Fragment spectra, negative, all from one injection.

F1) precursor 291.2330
59.0136 ... 16 C2H3O2-
61.9881 ... 11
79.0551 ... 11 C6H7-
81.0345 ... 56 C5H5O-
121.0297 ... 7 C7H5O2- (C12H26 lost)
122.0373 ... 33 C7H6O2-•
123.0404 ... 10
135.0451 ... 6 C8H7O2- (C11H24 lost)
247.2428 ... 35 C18H31- (CO2 lost)
247.8824 ... 5
249.2218 ... 107 C17H29O- (C2H2O lost)
250.2246 ... 8
291.2326 ... 999 C19H31O2- (precursor)
Interpretation: Composition C19H31O2-; not identified further. Collision energy 27.5.

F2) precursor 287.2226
59.0137 ... 15 C2H3O2-
99.0815 ... 12 C6H11O- (C10H20O3 lost)
125.0242 ... 13
129.0919 ... 6 C7H13O2- (C9H18O2 lost)
141.1283 ... 14 C9H17O- (C7H14O3 lost)
155.1447 ... 5 C10H19O- (C6H12O3 lost)
169.0152 ... 8
241.2172 ... 12 C15H29O2- (CH2O2 lost)
243.1740 ... 5
251.0925 ... 18
269.2117 ... 31 C16H29O3- (H2O lost)
285.2065 ... 21
287.2225 ... 999 C16H31O4- (precursor)
Interpretation: Composition C16H31O4-; not identified further. Collision energy 27.5.

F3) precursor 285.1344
57.0266 ... 22
59.0137 ... 102 C2H3O2-
61.9883 ... 29
69.8792 ... 62
99.0086 ... 67 C4H3O3- (C10H18O3 lost)
174.9921 ... 49
185.1545 ... 49 C11H21O2- (C3O4 lost)
202.9872 ... 126
213.1495 ... 999 C12H21O3- (C2O3 lost)
214.1531 ... 60
217.0032 ... 54
Interpretation: Composition C14H21O6-; not identified further. Collision energy 27.5.

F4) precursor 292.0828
93.0346 ... 346 C6H5O- (C8H9NO5 lost)
114.0197 ... 79 C4H4NO3- (C10H10O3 lost)
119.0503 ... 810 C8H7O- (C6H7NO5 lost)
144.0456 ... 143 C9H6NO- (C5H8O5 lost)
145.0296 ... 195 C9H5O2- (C5H9NO4 lost)
145.0655 ... 63 C10H9O- (C4H5NO5 lost)
146.0612 ... 160 C9H8NO- (C5H6O5 lost)
147.0454 ... 74 C9H7O2- (C5H7NO4 lost)
162.0562 ... 122 C9H8NO2- (C5H6O4 lost)
172.0768 ... 123 C11H10NO- (C3H4O5 lost)
173.0607 ... 108 C11H9O2- (C3H5NO4 lost)
188.0717 ... 999 C11H10NO2- (C3H4O4 lost)
216.0665 ... 479 C12H10NO3- (C2H4O3 lost)
260.0564 ... 131 C13H10NO5- (CH4O lost)
Interpretation: Composition C14H14NO6-; not identified further. Collision energy 27.5.

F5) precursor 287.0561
57.0345 ... 168 C3H5O-
81.0346 ... 19 C5H5O-
83.0139 ... 43 C4H3O2-
95.0503 ... 15
105.0347 ... 39 C7H5O- (C8H6O5 lost)
125.0245 ... 999 C6H5O3- (C9H6O3 lost)
126.0279 ... 19
133.0297 ... 14 C8H5O2- (C7H6O4 lost)
149.0246 ... 19 C8H5O3- (C7H6O3 lost)
161.0244 ... 340 C9H5O3- (C6H6O3 lost)
177.0558 ... 51
201.0555 ... 27 C12H9O3- (C3H2O3 lost)
269.0453 ... 31 C15H9O5- (H2O lost)
287.0557 ... 85 C15H11O6- (precursor)
Interpretation: Level 3: related to the [M-H]- ion of 2-(2,6-dihydroxyphenyl)-3,5,7-trihydroxy-2,3-dihydrochromen-4-one, O=C1c2c(O)cc(O)cc2OC(c2c(O)cccc2O)C1O, with -O (-15.9949 Da). (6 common, 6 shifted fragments) So [M-H]- of C15H12O6. Likely change: one oxygen fewer (a deoxy form). Treat the relationship as a lead only. Collision energy 27.5.

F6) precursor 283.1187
59.0138 ... 50 C2H3O2-
78.0110 ... 161
123.1178 ... 66 C9H15- (C5H4O6 lost)
137.0971 ... 23
139.1128 ... 493 C9H15O- (C5H4O5 lost)
163.1128 ... 999 C11H15O- (C3H4O5 lost)
164.1162 ... 31
171.1028 ... 23
179.1075 ... 20
195.1024 ... 302 C11H15O3- (C3H4O3 lost)
201.0258 ... 26
223.0973 ... 110 C12H15O4- (C2H4O2 lost)
241.1081 ... 122 C12H17O5- (C2H2O lost)
283.1188 ... 818 C14H19O6- (precursor)
Interpretation: Composition C14H19O6-; not identified further. Collision energy 27.5.

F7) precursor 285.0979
69.0345 ... 79 C4H5O-
71.0138 ... 124 C3H3O2-
72.9930 ... 65 C2HO3-
83.0502 ... 74 C5H7O-
108.0217 ... 112 C6H4O2-•
109.0296 ... 114 C6H5O2- (C7H12O5 lost)
123.0090 ... 66
123.0452 ... 607 C7H7O2- (C6H10O5 lost)
141.0194 ... 307 C6H5O4- (C7H12O3 lost)
151.0764 ... 77 C9H11O2- (C4H6O5 lost)
152.0113 ... 69 C7H4O4-•
153.0196 ... 122 C7H5O4- (C6H12O3 lost)
223.0975 ... 62 C12H15O4- (CH2O3 lost)
285.0974 ... 999 C13H17O7- (precursor)
Interpretation: Likely formula C13H18O7 ([M-H]-, ion C13H17O7-). Collision energy 27.5.

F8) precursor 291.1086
59.0137 ... 44 C2H3O2-
72.9931 ... 304 C2HO3-
80.9651 ... 49
119.0502 ... 64 C8H7O- (C4H12O7 lost)
155.1076 ... 43 C9H15O2- (C3H4O6 lost)
157.0869 ... 45 C8H13O3- (C4H6O5 lost)
171.1027 ... 323 C9H15O3- (C3H4O5 lost)
183.1026 ... 296 C10H15O3- (C2H4O5 lost)
185.1185 ... 66 C10H17O3- (C2H2O5 lost)
211.0976 ... 62 C11H15O4- (CH4O4 lost)
227.0925 ... 244 C11H15O5- (CH2O2 + H2O lost)
247.0242 ... 51
273.0980 ... 999 C12H17O7- (H2O lost)
291.1079 ... 191 C12H19O8- (precursor)
Interpretation: Likely formula C12H20O8 ([M-H]-, ion C12H19O8-). Collision energy 27.5.

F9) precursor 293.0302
93.0345 ... 93 C6H5O- (C7H4O7 lost)
105.0711 ... 65
109.0295 ... 57 C6H5O2- (C7H4O6 lost)
121.0657 ... 57
133.0659 ... 160
149.0607 ... 309
162.0324 ... 79
165.0191 ... 162 C8H5O4- (C5H4O4 lost)
177.0556 ... 599 C10H9O3- (C3O5 lost)
193.0507 ... 52 C10H9O4- (C3O4 lost)
205.0505 ... 96 C11H9O4- (C2O4 lost)
221.0453 ... 472 C11H9O5- (C2O3 lost)
249.0403 ... 999 C12H9O6- (CO2 lost)
293.0308 ... 70 C13H9O8- (precursor)
Interpretation: Likely formula C13H10O8 ([M-H]-, ion C13H9O8-). Collision energy 27.5.

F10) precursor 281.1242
59.0138 ... 999 C2H3O2-
71.0138 ... 701 C3H3O2-
73.0295 ... 195 C3H5O2-
83.0140 ... 99 C4H3O2- (C7H18O6 lost)
85.0295 ... 264 C4H5O2- (C7H16O6 lost)
89.0244 ... 403 C3H5O3- (C8H16O5 lost)
101.0245 ... 631 C4H5O3- (C7H16O5 lost)
113.0245 ... 342 C5H5O3- (C6H16O5 lost)
119.0351 ... 155 C4H7O4- (C7H14O4 lost)
119.0714 ... 127 C5H11O3- (C6H10O5 lost)
133.0156 ... 284
150.0421 ... 992
161.0456 ... 413 C6H9O5- (C5H12O3 lost)
281.1234 ... 585 C11H21O8- (precursor)
Interpretation: Likely formula C11H22O8 ([M-H]-, ion C11H21O8-). Collision energy 27.5.
Candidates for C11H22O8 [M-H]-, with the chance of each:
6% CC(O)C(O)CCOC1OC(CO)C(O)C(O)C1O
5% CC(C)(O)C(O)COC1OC(CO)C(O)C(O)C1O (in silico)
89% something else

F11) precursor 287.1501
57.0344 ... 27
59.0138 ... 956 C2H3O2-
99.0454 ... 22
125.0244 ... 167 C6H5O3- (C8H18O3 lost)
161.0246 ... 61
165.1287 ... 12
207.1386 ... 34
209.1185 ... 78 C12H17O3- (C2H6O3 lost)
225.1494 ... 57 C13H21O3- (CH2O3 lost)
227.1288 ... 487 C12H19O4- (C2H4O2 lost)
228.1327 ... 18
251.1287 ... 18
269.1393 ... 147 C14H21O5- (H2O lost)
287.1499 ... 999 C14H23O6- (precursor)
Interpretation: Composition C14H23O6-; not identified further. Collision energy 27.5.

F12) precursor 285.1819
59.0138 ... 999 C2H3O2-
71.0138 ... 103 C3H3O2-
83.0504 ... 39
89.0245 ... 142 C3H5O3- (C11H20N2O lost)
101.0244 ... 40 C4H5O3- (C10H20N2O lost)
109.0660 ... 69 C7H9O- (C7H16N2O3 lost)
113.0245 ... 34
119.0355 ... 46 C4H7O4- (C10H18N2 lost)
119.0503 ... 147 C8H7O- (C6H18N2O3 lost)
120.9966 ... 241
137.0608 ... 34
179.0561 ... 30
225.1608 ... 118 C12H21N2O2- (C2H4O2 lost)
241.0510 ... 28
Interpretation: Composition C14H25N2O4-; not identified further. Collision energy 27.5.
Candidates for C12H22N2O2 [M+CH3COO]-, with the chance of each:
22% 1,8-diazacyclotetradecane-2,7-dione, O=C1CCCCC(=O)NCCCCCCN1
78% something else

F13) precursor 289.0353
93.0345 ... 164 C6H5O- (C8H4O6 lost)
109.0294 ... 486 C6H5O2- (C8H4O5 lost)
123.0451 ... 255
125.0244 ... 527 C6H5O3- (C8H4O4 lost)
137.0243 ... 591 C7H5O3- (C7H4O4 lost)
151.0037 ... 177
151.0400 ... 263
179.0348 ... 162
217.0504 ... 162 C12H9O4- (C2O3 lost)
221.0454 ... 260
245.0452 ... 565 C13H9O5- (CO2 lost)
245.0817 ... 245
247.0244 ... 471 C12H7O6- (C2H2O lost)
289.0352 ... 999 C14H9O7- (precursor)
Interpretation: Likely formula C14H10O7 ([M-H]-, ion C14H9O7-). Collision energy 27.5.
Candidates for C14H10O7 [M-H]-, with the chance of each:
13% 2-(3,4-dihydroxyphenyl)-2,4,6-trihydroxy-1-benzofuran-3-one, O=C1c2c(O)cc(O)cc2OC1(O)c1ccc(O)c(O)c1
87% something else

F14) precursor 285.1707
59.0137 ... 472 C2H3O2-
71.0137 ... 79 C3H3O2-
73.0294 ... 457 C3H5O2-
99.0451 ... 101 C5H7O2- (C10H18O3 lost)
107.0138 ... 59
108.0219 ... 41
133.0294 ... 325 C8H5O2- (C7H20O3 lost)
151.0036 ... 110
175.0402 ... 67
181.1233 ... 398 C11H17O2- (C4H8O3 lost)
199.0392 ... 47
211.1339 ... 46 C12H19O3- (C3H6O2 lost)
225.1135 ... 59 C12H17O4- (C3H8O lost)
285.1705 ... 999 C15H25O5- (precursor)
Interpretation: Composition C15H25O5-; not identified further. Collision energy 27.5.

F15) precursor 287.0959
59.0136 ... 28
79.9573 ... 425
80.9651 ... 36 HO3S-
85.0044 ... 24
136.0529 ... 235 C8H8O2-•
149.0605 ... 40 C9H9O2- (C4H10O3S lost)
150.0686 ... 19
163.0759 ... 22
177.0908 ... 10
192.1154 ... 305 C12H16O2-•
207.1389 ... 803 C13H19O2- (SO3 lost)
208.1425 ... 33
272.0729 ... 24
287.0956 ... 999 C13H19O5S- (precursor)
Interpretation: Likely formula C13H20O5S ([M-H]-, ion C13H19O5S-). Collision energy 27.5.
Candidates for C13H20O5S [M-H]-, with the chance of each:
8% CCCCCc1cc(OC)cc(OS(=O)(=O)O)c1C (in silico)
5% CCCCCc1cc(OC)c(C)c(OS(=O)(=O)O)c1 (in silico)
87% something else

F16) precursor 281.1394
59.0138 ... 106 C2H3O2-
73.0297 ... 21
99.0089 ... 19
125.9961 ... 44
127.0037 ... 999 C5H3O4- (C10H18O lost)
155.1445 ... 25
164.0476 ... 62
185.1544 ... 197
197.1553 ... 35
209.1552 ... 33
213.1497 ... 238
253.1445 ... 187 C14H21O4- (CO lost)
254.1490 ... 17
281.1404 ... 715 C15H21O5- (precursor)
Interpretation: Likely formula C15H22O5 ([M-H]-, ion C15H21O5-). Collision energy 27.5.
Candidates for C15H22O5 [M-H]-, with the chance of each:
13% CCCCCCCCCC(=O)Oc1cc(=O)c(O)co1 (in silico)
87% something else

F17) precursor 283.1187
59.0138 ... 999 C2H3O2-
67.0553 ... 20
124.0530 ... 21
135.1181 ... 25
179.1077 ... 637 C11H15O2- (C3H4O4 lost)
180.1118 ... 25
197.1189 ... 18
223.0972 ... 42 C12H15O4- (C2H4O2 lost)
239.1295 ... 15
241.1080 ... 10
Interpretation: Composition C14H19O6-; not identified further. Collision energy 27.5.

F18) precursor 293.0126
59.0138 ... 19
71.0139 ... 13
80.9652 ... 109 HO3S-
89.0245 ... 17
141.0710 ... 10
167.0507 ... 13
169.0660 ... 32
195.0447 ... 23
211.0399 ... 184 C13H7O3- (H2O3S lost)
212.0474 ... 71
213.0556 ... 999 C13H9O3- (SO3 lost)
214.0589 ... 52
293.0123 ... 87 C13H9O6S- (precursor)
Interpretation: C13H9O6S- fits the precursor and fragments; [M-H]- of C13H10O6S. Structure not assigned. Collision energy 27.5.

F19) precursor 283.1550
59.0138 ... 153 C2H3O2-
68.9983 ... 131 C3HO2-
71.0138 ... 100 C3H3O2-
96.9929 ... 86 C4HO3- (C11H22O2 lost)
98.0372 ... 77
99.0087 ... 101 C4H3O3- (C11H20O2 lost)
111.0088 ... 558 C5H3O3- (C10H20O2 lost)
171.1387 ... 123 C10H19O2- (C5H4O3 lost)
197.1546 ... 730 C12H21O2- (C3H2O3 lost)
221.1544 ... 323 C14H21O2- (CH2O3 lost)
237.1499 ... 86 C14H21O3- (CH2O2 lost)
239.1650 ... 92 C14H23O3- (CO2 lost)
265.1443 ... 479 C15H21O4- (H2O lost)
283.1548 ... 999 C15H23O5- (precursor)
Interpretation: Composition C15H23O5-; not identified further. Collision energy 27.5.

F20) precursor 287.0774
57.0344 ... 78 C3H5O-
59.0138 ... 83 C2H3O2-
83.0138 ... 30
96.9601 ... 201
125.0245 ... 507 C6H5O3- (C6H10O5 lost)
125.0972 ... 40 C8H13O- (C4H2O7 lost)
133.0657 ... 52 C9H9O- (C3H6O7 lost)
161.0244 ... 174 C9H5O3- (C3H10O5 lost)
163.0763 ... 31
171.1026 ... 519 C9H15O3- (C3O5 lost)
207.0658 ... 58 C11H11O4- (CH4O4 lost)
215.0923 ... 999 C10H15O5- (C2O3 lost)
215.1279 ... 49
269.0449 ... 42
Interpretation: Likely formula C12H16O8 ([M-H]-, ion C12H15O8-). Collision energy 27.5.
Candidates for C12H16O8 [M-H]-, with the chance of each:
7% Phlorin, OCC1OC(Oc2cc(O)cc(O)c2)C(O)C(O)C1O
3% 2-(2,5-dihydroxyphenoxy)-6-(hydroxymethyl)oxane-3,4,5-triol, OCC1OC(Oc2cc(O)ccc2O)C(O)C(O)C1O
90% something else

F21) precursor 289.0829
58.0297 ... 206 C2H4NO-
59.0137 ... 95 C2H3O2-
70.0297 ... 118 C3H4NO-
72.0455 ... 59 C3H6NO-
72.9930 ... 63 C2HO3-
74.0247 ... 844 C2H4NO2-
98.0248 ... 189 C4H4NO2- (C10H9NO3 lost)
116.0353 ... 236 C4H6NO3- (C10H7NO2 lost)
116.0503 ... 290 C8H6N- (C6H7NO5 lost)
125.0242 ... 43 C6H5O3- (C8H8N2O2 lost)
142.0662 ... 77 C10H8N- (C4H5NO5 lost)
201.1030 ... 67 C12H13N2O- (C2O4 lost)
203.0826 ... 733 C11H11N2O2- (C3H2O3 lost)
245.0930 ... 999 C13H13N2O3- (CO2 lost)
Interpretation: Likely formula C14H14N2O5 ([M-H]-, ion C14H13N2O5-). Collision energy 27.5.
Candidates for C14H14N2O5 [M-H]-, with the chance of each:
16% Malonyltryptophan, O=C(O)CC(=O)NC(Cc1c[nH]c2ccccc12)C(=O)O
84% something else

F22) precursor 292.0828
82.0298 ... 789 C4H4NO-
83.0139 ... 111 C4H3O2-
98.0248 ... 218 C4H4NO2- (C10H10O4 lost)
100.0404 ... 107 C4H6NO2- (C10H8O4 lost)
111.0326 ... 191 C5H5NO2-•
147.0452 ... 341 C9H7O2- (C5H7NO4 lost)
164.0717 ... 451 C9H10NO2- (C5H4O4 lost)
184.0769 ... 201 C12H10NO- (C2H4O5 lost)
186.0927 ... 121 C12H12NO- (C2H2O5 lost)
202.0873 ... 233 C12H12NO2- (C2H2O4 lost)
230.0822 ... 236 C13H12NO3- (CH2O3 lost)
246.0770 ... 999 C13H12NO4- (CH2O2 lost)
274.0720 ... 482 C14H12NO5- (H2O lost)
292.0823 ... 212 C14H14NO6- (precursor)
Interpretation: Composition C14H14NO6-; not identified further. Collision energy 27.5.

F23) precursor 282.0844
59.0138 ... 28
71.0137 ... 11
82.0409 ... 11 C3H4N3-
101.0245 ... 10
107.0363 ... 35 C4H3N4- (C6H9NO5 lost)
108.0203 ... 82 C4H2N3O- (C6H10N2O4 lost)
126.0310 ... 40 C4H4N3O2- (C6H8N2O3 lost)
133.0156 ... 279
150.0421 ... 999 C5H4N5O- (*n1cnc2c(O)nc(=N)[nH]c21)
151.0469 ... 10
201.0253 ... 15
282.0842 ... 329 C10H12N5O5- (precursor)
Interpretation: C10H13N5O5, seen as [M-H]-. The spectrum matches Guanosine, N=c1nc(O)c2ncn(C3OC(CO)C(O)C3O)c2[nH]1 (MSI level 2). Isomers are not excluded. Collision energy 27.5.

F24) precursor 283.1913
59.0138 ... 18
80.0267 ... 24
83.0503 ... 17
193.1598 ... 51 C13H21O- (C3H6O3 lost)
195.1753 ... 999 C13H23O- (C3H4O3 lost)
196.1787 ... 46
223.1702 ... 33
227.2016 ... 159 C14H27O2- (C2O2 lost)
239.1651 ... 45 C14H23O3- (C2H4O lost)
251.1650 ... 16
255.1965 ... 294 C15H27O3- (CO lost)
256.2006 ... 16
283.1879 ... 75
Interpretation: Likely formula C16H28O4 ([M-H]-, ion C16H27O4-). Collision energy 27.5.

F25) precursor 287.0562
57.0345 ... 162 C3H5O-
81.0345 ... 23 C5H5O-
83.0139 ... 50 C4H3O2-
95.0502 ... 14
105.0346 ... 41 C7H5O- (C8H6O5 lost)
125.0244 ... 999 C6H5O3- (C9H6O3 lost)
126.0277 ... 23
149.0244 ... 19 C8H5O3- (C7H6O3 lost)
161.0244 ... 373 C9H5O3- (C6H6O3 lost)
162.0305 ... 15
177.0557 ... 57
201.0559 ... 27 C12H9O3- (C3H2O3 lost)
269.0453 ... 28 C15H9O5- (H2O lost)
287.0561 ... 93 C15H11O6- (precursor)
Interpretation: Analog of 2-(2,6-dihydroxyphenyl)-3,5,7-trihydroxy-2,3-dihydrochromen-4-one (O=C1c2c(O)cc(O)cc2OC(c2c(O)cccc2O)C1O); mass difference -15.9949, -O. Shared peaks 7, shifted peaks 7. So [M-H]- of C15H12O6. Suggests one oxygen fewer (a deoxy form). The link is tentative. Collision energy 27.5.

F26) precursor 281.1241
59.0138 ... 999 C2H3O2-
60.0169 ... 13
61.9882 ... 16
71.0137 ... 23
89.0243 ... 12
101.0242 ... 18
113.0242 ... 20
161.0457 ... 10
164.0482 ... 69
209.0815 ... 16
221.1024 ... 26
227.0932 ... 10
Interpretation: Composition C11H21O8-; not identified further. Collision energy 27.5.

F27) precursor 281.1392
59.0137 ... 35 C2H3O2-
95.0137 ... 13 C5H3O2- (C10H18O3 lost)
96.0219 ... 39 C5H4O2-•
123.0090 ... 24
124.0166 ... 128 C6H4O3-•
127.0038 ... 23 C5H3O4- (C10H18O lost)
152.0114 ... 84 C7H4O4-•
159.0172 ... 8
164.0480 ... 37
165.0193 ... 13 C8H5O4- (C7H16O lost)
166.0273 ... 21 C8H6O4-•
184.0016 ... 8
253.1445 ... 75 C14H21O4- (CO lost)
281.1397 ... 999 C15H21O5- (precursor)
Interpretation: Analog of Homoembelin (CCCCCCCCCC1=C(O)C(=O)C=C(O)C1=O); mass difference +15.9949, +O. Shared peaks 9, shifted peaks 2. So [M-H]- of C15H22O5. Likely change: an extra oxygen (hydroxylated or oxidized form). The scaffold is a hypothesis. Collision energy 27.5.

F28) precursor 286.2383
59.0134 ... 9 C2H3O2-
60.0077 ... 7
61.9882 ... 6
65.0935 ... 5
70.0299 ... 9 C3H4NO-
74.0610 ... 15 C3H8NO-
117.0707 ... 13 C9H9- (C7H23NO3 lost)
118.0510 ... 6 C4H8NO3- (C12H24 lost)
214.1517 ... 7
240.2339 ... 31 C15H30NO- (CH2O2 lost)
242.2125 ... 17 C14H28NO2- (C2H4O lost)
273.1468 ... 6
286.2387 ... 999 C16H32NO3- (precursor)
Interpretation: Composition C16H32NO3-; not identified further. Collision energy 27.5.

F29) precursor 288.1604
59.0137 ... 20 C2H3O2-
81.0344 ... 20 C5H5O-
92.0504 ... 11
93.0346 ... 16 C6H5O- (C11H17NO2 lost)
108.0455 ... 44 C6H6NO- (C11H16O2 lost)
109.0294 ... 53 C6H5O2- (C11H17NO lost)
134.0248 ... 376 C7H4NO2- (C10H18O lost)
135.0328 ... 97 C7H5NO2-•
136.0404 ... 372 C7H6NO2- (C10H16O lost)
137.0242 ... 18 C7H5O3- (C10H17N lost)
148.0403 ... 9
149.0485 ... 19
176.0351 ... 43 C9H6NO3- (C8H16 lost)
288.1604 ... 999 C17H22NO3- (precursor)
Interpretation: Likely formula C17H23NO3 ([M-H]-, ion C17H22NO3-). Collision energy 27.5.

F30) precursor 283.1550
59.0137 ... 23 C2H3O2-
61.9880 ... 6
72.9928 ... 6 C2HO3-
111.0088 ... 96 C5H3O3- (C10H20O2 lost)
165.1288 ... 9 C11H17O- (C4H6O4 lost)
167.1440 ... 127 C11H19O- (C4H4O4 lost)
179.1438 ... 17 C12H19O- (C3H4O4 lost)
197.1546 ... 9 C12H21O2- (C3H2O3 lost)
197.9034 ... 7
200.9444 ... 10
201.0244 ... 7
227.1659 ... 15 C13H23O3- (C2O2 lost)
255.1601 ... 9 C14H23O4- (CO lost)
283.1551 ... 999 C15H23O5- (precursor)
Interpretation: Composition C15H23O5-; not identified further. Collision energy 27.5.

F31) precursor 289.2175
81.0346 ... 40 C5H5O-
122.0374 ... 39 C7H6O2-•
135.0454 ... 20 C8H7O2- (C11H22 lost)
149.0608 ... 14 C9H9O2- (C10H20 lost)
247.2064 ... 78 C17H27O- (C2H2O lost)
248.2101 ... 5
289.2171 ... 999 C19H29O2- (precursor)
Interpretation: Likely formula C19H30O2 ([M-H]-, ion C19H29O2-). Collision energy 27.5.
Candidates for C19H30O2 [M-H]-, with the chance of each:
46% 5-[(Z)-tridec-8-enyl]benzene-1,3-diol, CCCCC=CCCCCCCCc1cc(O)cc(O)c1
8% 5-[(Z)-tridec-6-enyl]benzene-1,3-diol, CCCCCCC=CCCCCCc1cc(O)cc(O)c1
4% 5-[(Z)-tridec-4-enyl]benzene-1,3-diol, CCCCCCCCC=CCCCc1cc(O)cc(O)c1
4% 5-tridec-12-enylbenzene-1,3-diol, C=CCCCCCCCCCCCc1cc(O)cc(O)c1
38% something else

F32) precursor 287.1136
59.0138 ... 202 C2H3O2-
71.0137 ... 103 C3H3O2-
109.0658 ... 41 C7H9O- (C6H10O6 lost)
127.0766 ... 41 C7H11O2- (C6H8O5 lost)
153.0920 ... 127 C9H13O2- (C4H6O5 lost)
191.0715 ... 44 C11H11O3- (C2H8O4 lost)
207.1025 ... 131 C12H15O3- (CH4O4 lost)
209.0818 ... 115 C11H13O4- (C2H6O3 lost)
211.0611 ... 136 C10H11O5- (C3H8O2 lost)
215.0927 ... 52 C10H15O5- (C3H4O2 lost)
225.1130 ... 176 C12H17O4- (CH2O3 lost)
227.0925 ... 142 C11H15O5- (C2H4O2 lost)
269.1029 ... 117 C13H17O6- (H2O lost)
287.1135 ... 999 C13H19O7- (precursor)
Interpretation: Composition C13H19O7-; not identified further. Collision energy 27.5.

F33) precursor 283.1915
107.0503 ... 999 C7H7O- (C9H20O3 lost)
108.0536 ... 21
163.1128 ... 966 C11H15O- (C5H12O3 lost)
164.1162 ... 41
195.1753 ... 117 C13H23O- (C3H4O3 lost)
255.1964 ... 15
268.1678 ... 39
283.1921 ... 143 C16H27O4- (precursor)
Interpretation: Composition C16H27O4-; not identified further. Collision energy 27.5.

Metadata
Study organism: Ardisia japonica
Mass spectrometer: Q Exactive
Title: Reference metabolome of Ardisia japonica, several tissues, redundant spectra removed
